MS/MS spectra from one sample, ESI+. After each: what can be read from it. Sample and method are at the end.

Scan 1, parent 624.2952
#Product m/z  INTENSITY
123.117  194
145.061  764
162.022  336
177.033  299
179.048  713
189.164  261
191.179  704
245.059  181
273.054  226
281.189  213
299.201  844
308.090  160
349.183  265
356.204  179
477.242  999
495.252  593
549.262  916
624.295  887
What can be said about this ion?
C30H46N3O9S+; most likely C30H45N3O9S as [M+H]+. No structure assigned. Likely class: Carboxylic acids and derivatives. Retention time: 393 s.

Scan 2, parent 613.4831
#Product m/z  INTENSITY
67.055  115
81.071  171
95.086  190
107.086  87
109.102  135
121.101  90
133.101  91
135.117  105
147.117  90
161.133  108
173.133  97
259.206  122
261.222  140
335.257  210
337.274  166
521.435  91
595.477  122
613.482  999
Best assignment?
The ion is C39H65O5+. Likely class: Glycerolipids. Retention time: 394 s.

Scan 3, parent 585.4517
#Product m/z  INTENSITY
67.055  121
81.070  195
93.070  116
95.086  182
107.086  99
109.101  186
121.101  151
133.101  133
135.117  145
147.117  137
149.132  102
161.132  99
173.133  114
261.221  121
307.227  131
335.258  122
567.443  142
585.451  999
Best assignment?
Fragments: 567.443 C37H59O4+, 135.117 C10H15+, 121.101 C9H13+, 109.101 C8H13+, 95.086 C7H11+, 81.070 C6H9+. The ion is C37H61O5+. Retention time: 395 s.

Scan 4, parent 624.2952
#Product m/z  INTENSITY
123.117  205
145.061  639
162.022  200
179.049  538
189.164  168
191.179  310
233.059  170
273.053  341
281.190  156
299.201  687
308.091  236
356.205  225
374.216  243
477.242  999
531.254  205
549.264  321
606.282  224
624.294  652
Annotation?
C30H46N3O9S+; most likely C30H45N3O9S as [M+H]+. No structure assigned. Likely class: Carboxylic acids and derivatives. Retention time: 395 s.

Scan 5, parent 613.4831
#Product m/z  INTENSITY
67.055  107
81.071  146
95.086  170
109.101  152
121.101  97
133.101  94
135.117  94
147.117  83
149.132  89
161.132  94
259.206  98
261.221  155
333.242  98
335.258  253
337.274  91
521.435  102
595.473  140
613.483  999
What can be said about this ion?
The ion is C39H65O5+. Likely class: Glycerolipids. Retention time: 395 s.

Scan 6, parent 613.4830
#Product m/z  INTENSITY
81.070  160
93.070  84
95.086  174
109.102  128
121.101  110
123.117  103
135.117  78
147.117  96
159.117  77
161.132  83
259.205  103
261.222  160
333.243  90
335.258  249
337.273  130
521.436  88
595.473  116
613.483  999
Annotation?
The ion is C39H65O5+. Likely class: Glycerolipids. Retention time: 396 s.

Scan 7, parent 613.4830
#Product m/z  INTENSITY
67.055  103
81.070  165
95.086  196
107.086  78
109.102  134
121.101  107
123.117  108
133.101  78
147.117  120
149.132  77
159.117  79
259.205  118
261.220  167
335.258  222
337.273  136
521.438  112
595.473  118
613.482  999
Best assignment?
The ion is C39H65O5+. Likely class: Glycerolipids. Retention time: 397 s.

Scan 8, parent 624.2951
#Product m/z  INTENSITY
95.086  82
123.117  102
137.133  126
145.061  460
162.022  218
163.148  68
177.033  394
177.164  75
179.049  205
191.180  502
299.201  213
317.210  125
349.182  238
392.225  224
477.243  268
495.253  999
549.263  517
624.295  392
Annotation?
C30H46N3O9S+; most likely C30H45N3O9S as [M+H]+. No structure assigned. Likely class: Carboxylic acids and derivatives. Retention time: 399 s.

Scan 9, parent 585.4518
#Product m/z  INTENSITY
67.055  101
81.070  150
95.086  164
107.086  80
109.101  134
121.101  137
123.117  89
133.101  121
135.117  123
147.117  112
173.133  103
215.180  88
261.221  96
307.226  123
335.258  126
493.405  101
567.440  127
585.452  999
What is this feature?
The ion is C37H61O5+. Retention time: 399 s.

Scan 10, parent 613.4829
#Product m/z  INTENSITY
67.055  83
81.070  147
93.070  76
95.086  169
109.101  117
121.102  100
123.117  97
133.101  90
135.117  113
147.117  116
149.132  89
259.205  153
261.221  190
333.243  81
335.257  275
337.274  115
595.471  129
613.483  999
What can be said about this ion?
Assigned ions: 335.257 C21H35O3+, 261.221 C18H29O+. The ion is C39H65O5+. Likely class: Glycerolipids. Retention time: 399 s.

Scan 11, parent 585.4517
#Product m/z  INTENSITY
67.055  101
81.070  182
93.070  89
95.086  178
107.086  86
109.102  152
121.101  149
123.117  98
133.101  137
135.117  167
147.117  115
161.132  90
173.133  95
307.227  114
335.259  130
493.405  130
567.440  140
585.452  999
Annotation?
The ion is C37H61O5+. Retention time: 400 s.

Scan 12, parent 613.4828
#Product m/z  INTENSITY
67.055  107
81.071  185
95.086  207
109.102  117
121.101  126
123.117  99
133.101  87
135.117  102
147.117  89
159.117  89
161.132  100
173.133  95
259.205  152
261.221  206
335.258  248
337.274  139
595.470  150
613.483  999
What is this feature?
The ion is C39H65O5+. Likely class: Glycerolipids. Retention time: 400 s.

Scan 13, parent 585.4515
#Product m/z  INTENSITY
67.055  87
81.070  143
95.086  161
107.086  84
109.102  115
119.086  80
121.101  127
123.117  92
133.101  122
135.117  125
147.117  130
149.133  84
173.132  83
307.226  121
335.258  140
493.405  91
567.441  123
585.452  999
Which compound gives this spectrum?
Main product ions: 335.258 C21H35O3+, 147.117 C11H15+, 95.086 C7H11+, 81.070 C6H9+. Ion formula probably C37H61O5+. Retention time: 401 s.

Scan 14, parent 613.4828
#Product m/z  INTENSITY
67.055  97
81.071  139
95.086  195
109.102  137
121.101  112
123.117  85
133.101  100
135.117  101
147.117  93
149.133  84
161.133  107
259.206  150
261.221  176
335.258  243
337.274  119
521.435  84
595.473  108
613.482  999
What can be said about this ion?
Main product ions: 335.258 C21H35O3+, 261.221 C18H29O+, 95.086 C7H11+. The ion is C39H65O5+. Likely class: Glycerolipids. Retention time: 401 s.

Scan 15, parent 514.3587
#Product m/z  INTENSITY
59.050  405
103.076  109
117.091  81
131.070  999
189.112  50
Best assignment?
C24H52NO10+; most likely C24H48O10 as [M+NH4]+. No structure assigned. Retention time: 402 s.
Chance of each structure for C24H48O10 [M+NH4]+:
CC(O)COC(C)COC(C)COC(C)COC(C)COC(C)COC(C)COC(C)C(=O)O (in silico) 0.16
CC(O)COC(C)COC(C)COC(C)C(=O)OC(C)COC(C)COC(C)COC(C)CO 0.08
CC(O)COC(C)COC(C)COC(C)COC(C)COC(C)COC(C)COCCC(=O)O 0.04
not listed 0.72

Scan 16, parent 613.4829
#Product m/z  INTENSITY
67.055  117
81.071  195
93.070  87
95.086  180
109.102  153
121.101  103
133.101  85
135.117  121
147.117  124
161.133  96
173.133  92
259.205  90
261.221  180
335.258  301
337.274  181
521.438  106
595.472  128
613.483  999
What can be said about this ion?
The ion is C39H65O5+. Likely class: Glycerolipids. Retention time: 403 s.

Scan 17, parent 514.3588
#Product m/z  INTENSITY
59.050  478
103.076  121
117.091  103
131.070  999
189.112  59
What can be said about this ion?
C24H52NO10+; most likely C24H48O10 as [M+NH4]+. No structure assigned. Retention time: 403 s.
Chance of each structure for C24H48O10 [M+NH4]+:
CC(O)COC(C)COC(C)COC(C)COC(C)COC(C)COC(C)COC(C)C(=O)O (in silico) 0.16
CC(O)COC(C)COC(C)COC(C)C(=O)OC(C)COC(C)COC(C)COC(C)CO 0.08
CC(O)COC(C)COC(C)COC(C)COC(C)COC(C)COC(C)COCCC(=O)O 0.04
not listed 0.72

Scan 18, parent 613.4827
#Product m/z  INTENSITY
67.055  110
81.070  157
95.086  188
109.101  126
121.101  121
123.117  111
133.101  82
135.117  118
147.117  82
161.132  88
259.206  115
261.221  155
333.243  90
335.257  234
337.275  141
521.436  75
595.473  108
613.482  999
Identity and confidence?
Fragment formulas: 335.257 C21H35O3+, 95.086 C7H11+. The ion is C39H65O5+. Likely class: Glycerolipids. Retention time: 404 s.

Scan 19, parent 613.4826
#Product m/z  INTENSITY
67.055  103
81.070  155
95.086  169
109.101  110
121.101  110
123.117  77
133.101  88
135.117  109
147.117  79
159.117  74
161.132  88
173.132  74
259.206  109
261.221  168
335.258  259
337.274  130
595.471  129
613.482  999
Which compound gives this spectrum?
The ion is C39H65O5+. Likely class: Glycerolipids. Retention time: 405 s.

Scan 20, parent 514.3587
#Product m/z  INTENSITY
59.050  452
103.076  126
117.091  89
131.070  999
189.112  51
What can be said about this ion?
C24H52NO10+; most likely C24H48O10 as [M+NH4]+. No structure assigned. Retention time: 406 s.
Chance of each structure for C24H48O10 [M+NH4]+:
CC(O)COC(C)COC(C)COC(C)COC(C)COC(C)COC(C)COC(C)C(=O)O (in silico) 0.16
CC(O)COC(C)COC(C)COC(C)C(=O)OC(C)COC(C)COC(C)COC(C)CO 0.08
CC(O)COC(C)COC(C)COC(C)COC(C)COC(C)COC(C)COCCC(=O)O 0.04
not listed 0.72

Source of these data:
Sample origin: Elettaria cardamomum
Acquired on: Orbitrap Fusion
Setting: botanical garden, adult live plants
Material: leaf
Study: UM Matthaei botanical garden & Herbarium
Keywords: Plant peptides
